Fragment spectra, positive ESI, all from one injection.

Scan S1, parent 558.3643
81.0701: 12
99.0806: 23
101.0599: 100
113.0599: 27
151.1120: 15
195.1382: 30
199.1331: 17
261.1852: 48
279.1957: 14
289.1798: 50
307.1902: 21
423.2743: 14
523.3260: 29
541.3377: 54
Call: Likely formula C29H48O9 ([M+NH4]+, ion C29H52NO9+). Confidence 0.94. Elutes at 10.6 min.
Peak formulas, by exact mass: 541.3377 = C29H49O9+; 523.3260 = C29H47O8+; 423.2743 = C24H39O6+; 307.1902 = C18H27O4+; 289.1798 = C18H25O3+; 279.1957 = C17H27O3+; 261.1852 = C17H25O2+; 199.1331 = C11H19O3+; 195.1382 = C12H19O2+; 113.0599 = C6H9O2+; 101.0599 = C5H9O2+; 99.0806 = C6H11O+; 81.0701 = C6H9+

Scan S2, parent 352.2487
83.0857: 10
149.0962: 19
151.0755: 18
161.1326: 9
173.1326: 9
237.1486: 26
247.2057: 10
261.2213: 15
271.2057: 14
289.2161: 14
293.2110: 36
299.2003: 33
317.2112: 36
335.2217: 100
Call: Likely formula C20H30O4 ([M+NH4]+, ion C20H34NO4+). Confidence 0.99. Elutes at 10.5 min.
Peak formulas, by exact mass: 335.2217 = C20H31O4+; 317.2112 = C20H29O3+; 299.2003 = C20H27O2+; 293.2110 = C18H29O3+; 289.2161 = C19H29O2+; 271.2057 = C19H27O+; 261.2213 = C18H29O+; 247.2057 = C17H27O+; 237.1486 = C14H21O3+; 173.1326 = C13H17+; 161.1326 = C12H17+; 151.0755 = C9H11O2+; 149.0962 = C10H13O+; 83.0857 = C6H11+

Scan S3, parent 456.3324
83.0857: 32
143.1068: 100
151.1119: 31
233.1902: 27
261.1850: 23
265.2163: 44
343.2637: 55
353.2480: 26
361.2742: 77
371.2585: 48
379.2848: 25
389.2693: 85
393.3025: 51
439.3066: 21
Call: Likely formula C25H42O6 ([M+NH4]+, ion C25H46NO6+). Confidence 0.99. Elutes at 10.3 min.
Peak formulas, by exact mass: 439.3066 = C25H43O6+; 389.2693 = C24H37O4+; 379.2848 = C23H39O4+; 371.2585 = C24H35O3+; 361.2742 = C23H37O3+; 353.2480 = C24H33O2+; 343.2637 = C23H35O2+; 265.2163 = C17H29O2+; 233.1902 = C16H25O+; 143.1068 = C8H15O2+; 83.0857 = C6H11+

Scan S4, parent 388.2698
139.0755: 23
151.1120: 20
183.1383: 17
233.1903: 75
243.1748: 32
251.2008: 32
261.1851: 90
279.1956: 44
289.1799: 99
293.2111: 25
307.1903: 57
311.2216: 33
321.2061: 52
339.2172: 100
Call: Likely formula C20H34O6 ([M+NH4]+, ion C20H38NO6+). Confidence 1.00. Elutes at 10.3 min.
Peak formulas, by exact mass: 339.2172 = C19H31O5+; 321.2061 = C19H29O4+; 311.2216 = C18H31O4+; 307.1903 = C18H27O4+; 293.2111 = C18H29O3+; 289.1799 = C18H25O3+; 279.1956 = C17H27O3+; 261.1851 = C17H25O2+; 251.2008 = C16H27O2+; 243.1748 = C17H23O+; 183.1383 = C11H19O2+; 139.0755 = C8H11O2+

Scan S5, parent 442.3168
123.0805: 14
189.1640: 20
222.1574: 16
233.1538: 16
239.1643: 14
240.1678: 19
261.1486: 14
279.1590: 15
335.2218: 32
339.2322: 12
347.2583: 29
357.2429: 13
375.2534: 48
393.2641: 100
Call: Likely formula C24H40O6 ([M+NH4]+, ion C24H44NO6+). Confidence 0.94. Elutes at 10.3 min.
Peak formulas, by exact mass: 393.2641 = C23H37O5+; 375.2534 = C23H35O4+; 357.2429 = C23H33O3+; 347.2583 = C22H35O3+; 339.2322 = C23H31O2+; 239.1643 = C14H23O3+; 233.1538 = C15H21O2+; 189.1640 = C14H21+; 123.0805 = C8H11O+

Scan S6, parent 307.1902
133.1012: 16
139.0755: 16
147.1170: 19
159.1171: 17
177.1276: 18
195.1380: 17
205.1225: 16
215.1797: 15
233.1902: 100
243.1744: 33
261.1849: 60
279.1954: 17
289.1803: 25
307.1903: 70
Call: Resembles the [M+H]+ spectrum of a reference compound (CC(C(=O)O)=C1CCC2(C)CCC(=O)C(C)C2C1=O, m/z 265.1434); the precursor differs by +C3H6. Likely C18H26O4, observed as [M+H]+. The link is tentative. Possibly an in-source product of S4. Elutes at 10.2 min.
Peak formulas, by exact mass: 307.1903 = C18H27O4+ precursor; 289.1803 = C18H25O3+; 279.1954 = C17H27O3+; 261.1849 = C17H25O2+; 243.1744 = C17H23O+; 233.1902 = C16H25O+; 215.1797 = C16H23+; 205.1225 = C13H17O2+; 177.1276 = C12H17O+; 159.1171 = C12H15+; 147.1170 = C11H15+; 133.1012 = C10H13+

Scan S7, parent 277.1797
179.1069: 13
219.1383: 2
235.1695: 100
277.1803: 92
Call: Ion formula C17H25O3+; adduct and structure open. Confidence 0.99. Elutes at 10.4 min.
Peak formulas, by exact mass: 277.1803 = C17H25O3+ precursor; 235.1695 = C15H23O2+; 179.1069 = C11H15O2+

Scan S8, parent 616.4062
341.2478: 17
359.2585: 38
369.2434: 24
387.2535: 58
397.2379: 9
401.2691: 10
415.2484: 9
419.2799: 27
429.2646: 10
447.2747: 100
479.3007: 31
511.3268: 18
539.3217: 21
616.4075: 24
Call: No confident match or formula. Elutes at 10.6 min.

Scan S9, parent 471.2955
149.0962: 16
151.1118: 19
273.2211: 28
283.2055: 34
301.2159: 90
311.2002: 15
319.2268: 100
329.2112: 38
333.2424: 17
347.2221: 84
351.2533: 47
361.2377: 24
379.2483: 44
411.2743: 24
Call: Likely formula C25H42O8 ([M+H]+, ion C25H43O8+). Confidence 0.99. Elutes at 10.4 min.
Peak formulas, by exact mass: 411.2743 = C23H39O6+; 379.2483 = C22H35O5+; 361.2377 = C22H33O4+; 351.2533 = C21H35O4+; 333.2424 = C21H33O3+; 319.2268 = C20H31O3+; 273.2211 = C19H29O+; 149.0962 = C10H13O+

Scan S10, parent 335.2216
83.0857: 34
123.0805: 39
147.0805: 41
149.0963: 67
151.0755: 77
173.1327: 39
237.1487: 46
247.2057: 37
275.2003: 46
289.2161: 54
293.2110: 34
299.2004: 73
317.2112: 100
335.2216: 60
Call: Ion formula C20H31O4+; adduct and structure open. Confidence 1.00. Elutes at 10.4 min.
Peak formulas, by exact mass: 335.2216 = C20H31O4+ precursor; 317.2112 = C20H29O3+; 299.2004 = C20H27O2+; 293.2110 = C18H29O3+; 289.2161 = C19H29O2+; 275.2003 = C18H27O2+; 247.2057 = C17H27O+; 237.1487 = C14H21O3+; 173.1327 = C13H17+; 151.0755 = C9H11O2+; 149.0963 = C10H13O+; 147.0805 = C10H11O+; 123.0805 = C8H11O+; 83.0857 = C6H11+

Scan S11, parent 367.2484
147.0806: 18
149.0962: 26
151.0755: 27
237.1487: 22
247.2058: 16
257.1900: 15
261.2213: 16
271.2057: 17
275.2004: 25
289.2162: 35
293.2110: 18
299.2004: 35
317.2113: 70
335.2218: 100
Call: Ion formula C21H35O5+; adduct and structure open. Confidence 0.97. Elutes at 10.3 min.
Peak formulas, by exact mass: 335.2218 = C20H31O4+; 317.2113 = C20H29O3+; 299.2004 = C20H27O2+; 293.2110 = C18H29O3+; 289.2162 = C19H29O2+; 275.2004 = C18H27O2+; 271.2057 = C19H27O+; 261.2213 = C18H29O+; 257.1900 = C18H25O+; 247.2058 = C17H27O+; 237.1487 = C14H21O3+; 151.0755 = C9H11O2+; 149.0962 = C10H13O+; 147.0806 = C10H11O+

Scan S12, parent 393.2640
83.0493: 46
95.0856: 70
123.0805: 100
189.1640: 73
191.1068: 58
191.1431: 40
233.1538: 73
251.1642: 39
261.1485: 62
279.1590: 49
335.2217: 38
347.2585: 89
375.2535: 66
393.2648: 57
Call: Ion formula C23H37O5+; adduct and structure open. Confidence 1.00. Elutes at 10.3 min.
Peak formulas, by exact mass: 393.2648 = C23H37O5+ precursor; 375.2535 = C23H35O4+; 347.2585 = C22H35O3+; 335.2217 = C20H31O4+; 279.1590 = C16H23O4+; 261.1485 = C16H21O3+; 251.1642 = C15H23O3+; 233.1538 = C15H21O2+; 191.1431 = C13H19O+; 191.1068 = C12H15O2+; 189.1640 = C14H21+; 123.0805 = C8H11O+; 95.0856 = C7H11+; 83.0493 = C5H7O+

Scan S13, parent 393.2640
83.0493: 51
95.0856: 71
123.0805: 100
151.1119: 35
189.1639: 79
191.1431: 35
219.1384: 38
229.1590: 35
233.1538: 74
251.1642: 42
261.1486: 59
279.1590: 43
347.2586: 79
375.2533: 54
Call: Ion formula C23H37O5+; adduct and structure open. Confidence 1.00. Elutes at 10.4 min.
Peak formulas, by exact mass: 375.2533 = C23H35O4+; 347.2586 = C22H35O3+; 279.1590 = C16H23O4+; 261.1486 = C16H21O3+; 251.1642 = C15H23O3+; 233.1538 = C15H21O2+; 229.1590 = C16H21O+; 219.1384 = C14H19O2+; 191.1431 = C13H19O+; 189.1639 = C14H21+; 123.0805 = C8H11O+; 95.0856 = C7H11+; 83.0493 = C5H7O+

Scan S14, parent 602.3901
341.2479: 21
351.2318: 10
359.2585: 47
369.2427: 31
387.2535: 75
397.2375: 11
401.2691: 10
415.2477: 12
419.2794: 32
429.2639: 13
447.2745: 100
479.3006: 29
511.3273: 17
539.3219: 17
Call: Unknown. Elutes at 10.6 min.

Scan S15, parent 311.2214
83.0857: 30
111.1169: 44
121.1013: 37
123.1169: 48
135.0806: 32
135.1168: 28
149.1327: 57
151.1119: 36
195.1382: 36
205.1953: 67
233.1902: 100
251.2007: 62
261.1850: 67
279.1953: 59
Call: Ion formula C18H31O4+; adduct and structure open. Confidence 1.00. Elutes at 10.2 min.
Peak formulas, by exact mass: 279.1953 = C17H27O3+; 261.1850 = C17H25O2+; 251.2007 = C16H27O2+; 233.1902 = C16H25O+; 205.1953 = C15H25+; 195.1382 = C12H19O2+; 149.1327 = C11H17+; 135.0806 = C9H11O+; 111.1169 = C8H15+; 83.0857 = C6H11+

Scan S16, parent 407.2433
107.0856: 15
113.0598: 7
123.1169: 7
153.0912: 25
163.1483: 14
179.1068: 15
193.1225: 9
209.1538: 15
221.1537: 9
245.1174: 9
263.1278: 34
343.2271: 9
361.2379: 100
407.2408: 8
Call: Ion formula C23H35O6+; adduct and structure open. Confidence 0.96. Elutes at 10.4 min.
Peak formulas, by exact mass: 407.2408 = C23H35O6+ precursor; 361.2379 = C22H33O4+; 343.2271 = C22H31O3+; 263.1278 = C15H19O4+; 245.1174 = C15H17O3+; 221.1537 = C14H21O2+; 209.1538 = C13H21O2+; 193.1225 = C12H17O2+; 179.1068 = C11H15O2+; 163.1483 = C12H19+; 153.0912 = C9H13O2+; 113.0598 = C6H9O2+; 107.0856 = C8H11+

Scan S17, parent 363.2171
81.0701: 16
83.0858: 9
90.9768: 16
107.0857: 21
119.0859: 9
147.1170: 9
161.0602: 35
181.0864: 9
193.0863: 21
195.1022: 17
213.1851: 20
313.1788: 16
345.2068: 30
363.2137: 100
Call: Unknown. Elutes at 10.4 min.

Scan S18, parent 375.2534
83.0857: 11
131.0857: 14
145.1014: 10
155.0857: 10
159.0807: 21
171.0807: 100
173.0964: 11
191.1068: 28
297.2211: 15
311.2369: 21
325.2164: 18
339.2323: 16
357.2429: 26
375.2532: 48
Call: Ion formula C23H35O4+; adduct and structure open. Confidence 0.99. Elutes at 10.6 min.
Peak formulas, by exact mass: 375.2532 = C23H35O4+ precursor; 357.2429 = C23H33O3+; 339.2323 = C23H31O2+; 325.2164 = C22H29O2+; 311.2369 = C22H31O+; 297.2211 = C21H29O+; 191.1068 = C12H15O2+; 173.0964 = C12H13O+; 171.0807 = C12H11O+; 159.0807 = C11H11O+; 155.0857 = C12H11+; 145.1014 = C11H13+; 131.0857 = C10H11+; 83.0857 = C6H11+

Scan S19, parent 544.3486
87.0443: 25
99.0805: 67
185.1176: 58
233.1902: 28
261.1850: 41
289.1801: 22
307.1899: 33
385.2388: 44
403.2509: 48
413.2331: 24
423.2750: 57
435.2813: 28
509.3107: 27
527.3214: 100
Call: Ion formula C28H50NO9+; adduct and structure open. Confidence 0.98. Elutes at 10.4 min.
Peak formulas, by exact mass: 527.3214 = C28H47O9+; 509.3107 = C28H45O8+; 423.2750 = C24H39O6+; 413.2331 = C25H33O5+; 307.1899 = C18H27O4+; 289.1801 = C18H25O3+; 261.1850 = C17H25O2+; 233.1902 = C16H25O+; 185.1176 = C10H17O3+; 99.0805 = C6H11O+; 87.0443 = C4H7O2+

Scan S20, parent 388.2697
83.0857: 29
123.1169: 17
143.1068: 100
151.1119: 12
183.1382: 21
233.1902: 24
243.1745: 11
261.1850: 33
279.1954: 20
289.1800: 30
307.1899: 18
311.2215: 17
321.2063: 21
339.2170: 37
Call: Likely formula C20H34O6 ([M+NH4]+, ion C20H38NO6+). Confidence 0.94. Elutes at 10.4 min.
Peak formulas, by exact mass: 339.2170 = C19H31O5+; 321.2063 = C19H29O4+; 311.2215 = C18H31O4+; 307.1899 = C18H27O4+; 289.1800 = C18H25O3+; 279.1954 = C17H27O3+; 261.1850 = C17H25O2+; 243.1745 = C17H23O+; 183.1382 = C11H19O2+; 143.1068 = C8H15O2+; 83.0857 = C6H11+

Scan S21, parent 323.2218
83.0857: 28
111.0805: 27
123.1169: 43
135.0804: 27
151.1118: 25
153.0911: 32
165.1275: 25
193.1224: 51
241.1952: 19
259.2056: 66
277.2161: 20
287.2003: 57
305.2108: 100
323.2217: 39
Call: Ion formula C19H31O4+; adduct and structure open. Confidence 0.99. Elutes at 10.6 min.
Peak formulas, by exact mass: 323.2217 = C19H31O4+ precursor; 305.2108 = C19H29O3+; 287.2003 = C19H27O2+; 277.2161 = C18H29O2+; 259.2056 = C18H27O+; 241.1952 = C18H25+; 193.1224 = C12H17O2+; 165.1275 = C11H17O+; 153.0911 = C9H13O2+; 135.0804 = C9H11O+; 111.0805 = C7H11O+; 83.0857 = C6H11+

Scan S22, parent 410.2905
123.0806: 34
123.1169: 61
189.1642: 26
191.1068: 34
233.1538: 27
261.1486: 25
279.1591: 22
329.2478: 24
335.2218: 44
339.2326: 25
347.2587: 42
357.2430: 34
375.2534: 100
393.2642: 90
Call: Likely formula C23H36O5 ([M+NH4]+, ion C23H40NO5+). Confidence 0.97. Elutes at 10.5 min.
Peak formulas, by exact mass: 393.2642 = C23H37O5+; 375.2534 = C23H35O4+; 357.2430 = C23H33O3+; 347.2587 = C22H35O3+; 339.2326 = C23H31O2+; 335.2218 = C20H31O4+; 329.2478 = C22H33O2+; 279.1591 = C16H23O4+; 233.1538 = C15H21O2+; 191.1068 = C12H15O2+; 189.1642 = C14H21+; 123.0806 = C8H11O+

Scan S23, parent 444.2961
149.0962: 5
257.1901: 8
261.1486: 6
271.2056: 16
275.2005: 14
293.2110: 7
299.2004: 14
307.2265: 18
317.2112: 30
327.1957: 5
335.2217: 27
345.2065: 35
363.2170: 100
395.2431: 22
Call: Likely formula C23H38O7 ([M+NH4]+, ion C23H42NO7+). Confidence 0.99. Elutes at 10.3 min.
Peak formulas, by exact mass: 395.2431 = C22H35O6+; 363.2170 = C21H31O5+; 345.2065 = C21H29O4+; 335.2217 = C20H31O4+; 327.1957 = C21H27O3+; 317.2112 = C20H29O3+; 307.2265 = C19H31O3+; 299.2004 = C20H27O2+; 293.2110 = C18H29O3+; 149.0962 = C10H13O+

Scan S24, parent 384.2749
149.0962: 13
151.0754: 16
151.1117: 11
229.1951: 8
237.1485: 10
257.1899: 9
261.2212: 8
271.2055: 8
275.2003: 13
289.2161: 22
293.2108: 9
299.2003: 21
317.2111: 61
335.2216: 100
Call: Ion formula C21H38NO5+; adduct and structure open. Confidence 1.00. Elutes at 10.3 min.
Peak formulas, by exact mass: 335.2216 = C20H31O4+; 317.2111 = C20H29O3+; 299.2003 = C20H27O2+; 293.2108 = C18H29O3+; 289.2161 = C19H29O2+; 275.2003 = C18H27O2+; 271.2055 = C19H27O+; 261.2212 = C18H29O+; 257.1899 = C18H25O+; 237.1485 = C14H21O3+; 151.0754 = C9H11O2+; 149.0962 = C10H13O+

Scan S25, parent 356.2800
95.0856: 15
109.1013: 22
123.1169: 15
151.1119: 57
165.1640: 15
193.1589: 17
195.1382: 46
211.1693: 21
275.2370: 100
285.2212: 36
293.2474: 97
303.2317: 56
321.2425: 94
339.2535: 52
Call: Likely formula C20H34O4 ([M+NH4]+, ion C20H38NO4+). Confidence 0.96. Elutes at 10.3 min.
Peak formulas, by exact mass: 339.2535 = C20H35O4+; 321.2425 = C20H33O3+; 303.2317 = C20H31O2+; 293.2474 = C19H33O2+; 285.2212 = C20H29O+; 275.2370 = C19H31O+; 211.1693 = C13H23O2+; 195.1382 = C12H19O2+; 193.1589 = C13H21O+; 165.1640 = C12H21+; 109.1013 = C8H13+; 95.0856 = C7H11+

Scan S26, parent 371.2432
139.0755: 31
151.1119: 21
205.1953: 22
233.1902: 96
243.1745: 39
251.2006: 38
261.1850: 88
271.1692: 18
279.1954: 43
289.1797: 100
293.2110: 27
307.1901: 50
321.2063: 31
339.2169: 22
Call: Likely formula C20H34O6 ([M+H]+, ion C20H35O6+). Confidence 0.97. Elutes at 10.3 min.
Peak formulas, by exact mass: 339.2169 = C19H31O5+; 321.2063 = C19H29O4+; 307.1901 = C18H27O4+; 293.2110 = C18H29O3+; 289.1797 = C18H25O3+; 279.1954 = C17H27O3+; 271.1692 = C18H23O2+; 261.1850 = C17H25O2+; 251.2006 = C16H27O2+; 243.1745 = C17H23O+; 233.1902 = C16H25O+; 205.1953 = C15H25+; 139.0755 = C8H11O2+

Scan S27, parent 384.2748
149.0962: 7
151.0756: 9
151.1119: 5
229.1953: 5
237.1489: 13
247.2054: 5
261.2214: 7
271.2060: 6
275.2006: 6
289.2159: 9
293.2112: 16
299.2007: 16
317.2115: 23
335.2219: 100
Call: Likely formula C21H34O5 ([M+NH4]+, ion C21H38NO5+). Confidence 0.94. Elutes at 10.4 min.
Peak formulas, by exact mass: 335.2219 = C20H31O4+; 317.2115 = C20H29O3+; 299.2007 = C20H27O2+; 293.2112 = C18H29O3+; 289.2159 = C19H29O2+; 275.2006 = C18H27O2+; 271.2060 = C19H27O+; 261.2214 = C18H29O+; 247.2054 = C17H27O+; 237.1489 = C14H21O3+; 151.0756 = C9H11O2+; 149.0962 = C10H13O+

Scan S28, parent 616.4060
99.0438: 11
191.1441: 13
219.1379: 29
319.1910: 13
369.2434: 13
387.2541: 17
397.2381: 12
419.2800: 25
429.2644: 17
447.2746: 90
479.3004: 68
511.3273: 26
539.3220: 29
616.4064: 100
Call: No annotation. Elutes at 10.4 min.

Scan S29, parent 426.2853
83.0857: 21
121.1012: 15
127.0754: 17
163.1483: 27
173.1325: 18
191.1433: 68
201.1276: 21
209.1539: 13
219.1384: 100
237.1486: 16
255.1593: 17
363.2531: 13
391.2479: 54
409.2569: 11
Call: Ion formula C23H40NO6+; adduct and structure open. Confidence 0.98. Elutes at 10.5 min.
Peak formulas, by exact mass: 391.2479 = C23H35O5+; 363.2531 = C22H35O4+; 255.1593 = C14H23O4+; 237.1486 = C14H21O3+; 219.1384 = C14H19O2+; 209.1539 = C13H21O2+; 201.1276 = C14H17O+; 191.1433 = C13H19O+; 173.1325 = C13H17+; 163.1483 = C12H19+; 127.0754 = C7H11O2+; 83.0857 = C6H11+

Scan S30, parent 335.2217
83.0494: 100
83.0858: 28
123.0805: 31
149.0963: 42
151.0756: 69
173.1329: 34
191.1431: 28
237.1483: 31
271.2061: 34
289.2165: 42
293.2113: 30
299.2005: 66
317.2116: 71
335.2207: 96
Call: Ion formula C20H31O4+; adduct and structure open. Confidence 1.00. Elutes at 10.5 min.
Peak formulas, by exact mass: 335.2207 = C20H31O4+ precursor; 317.2116 = C20H29O3+; 299.2005 = C20H27O2+; 293.2113 = C18H29O3+; 289.2165 = C19H29O2+; 271.2061 = C19H27O+; 237.1483 = C14H21O3+; 191.1431 = C13H19O+; 173.1329 = C13H17+; 151.0756 = C9H11O2+; 149.0963 = C10H13O+; 123.0805 = C8H11O+; 83.0858 = C6H11+; 83.0494 = C5H7O+

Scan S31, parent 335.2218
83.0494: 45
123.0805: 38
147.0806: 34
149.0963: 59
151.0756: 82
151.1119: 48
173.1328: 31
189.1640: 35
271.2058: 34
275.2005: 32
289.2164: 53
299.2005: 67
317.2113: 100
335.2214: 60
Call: Ion formula C20H31O4+; adduct and structure open. Confidence 1.00. Elutes at 10.3 min.
Peak formulas, by exact mass: 335.2214 = C20H31O4+ precursor; 317.2113 = C20H29O3+; 299.2005 = C20H27O2+; 289.2164 = C19H29O2+; 275.2005 = C18H27O2+; 271.2058 = C19H27O+; 189.1640 = C14H21+; 173.1328 = C13H17+; 151.0756 = C9H11O2+; 149.0963 = C10H13O+; 147.0806 = C10H11O+; 123.0805 = C8H11O+; 83.0494 = C5H7O+

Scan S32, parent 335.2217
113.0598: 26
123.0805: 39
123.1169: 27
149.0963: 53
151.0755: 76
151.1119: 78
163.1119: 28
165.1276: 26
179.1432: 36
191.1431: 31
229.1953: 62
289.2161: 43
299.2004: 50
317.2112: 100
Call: Ion formula C20H31O4+; adduct and structure open. Confidence 1.00. Elutes at 10.2 min.
Peak formulas, by exact mass: 317.2112 = C20H29O3+; 299.2004 = C20H27O2+; 289.2161 = C19H29O2+; 229.1953 = C17H25+; 191.1431 = C13H19O+; 179.1432 = C12H19O+; 165.1276 = C11H17O+; 163.1119 = C11H15O+; 151.0755 = C9H11O2+; 149.0963 = C10H13O+; 123.0805 = C8H11O+; 113.0598 = C6H9O2+

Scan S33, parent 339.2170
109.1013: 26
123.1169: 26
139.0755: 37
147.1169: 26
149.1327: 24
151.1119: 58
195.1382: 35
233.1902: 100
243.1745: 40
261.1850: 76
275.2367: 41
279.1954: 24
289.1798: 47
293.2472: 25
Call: Ion formula C19H31O5+; adduct and structure open. Confidence 1.00. Elutes at 10.3 min.
Peak formulas, by exact mass: 289.1798 = C18H25O3+; 279.1954 = C17H27O3+; 261.1850 = C17H25O2+; 243.1745 = C17H23O+; 233.1902 = C16H25O+; 195.1382 = C12H19O2+; 149.1327 = C11H17+; 147.1169 = C11H15+; 139.0755 = C8H11O2+; 109.1013 = C8H13+

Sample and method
Source given for the study: environmental samples
MS platform: Q Exactive
Study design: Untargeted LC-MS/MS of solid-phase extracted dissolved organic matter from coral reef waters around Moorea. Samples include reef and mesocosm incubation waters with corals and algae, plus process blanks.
Extract: solid-phase extraction (PPL)
Setting: coral reef, Moorea
Material: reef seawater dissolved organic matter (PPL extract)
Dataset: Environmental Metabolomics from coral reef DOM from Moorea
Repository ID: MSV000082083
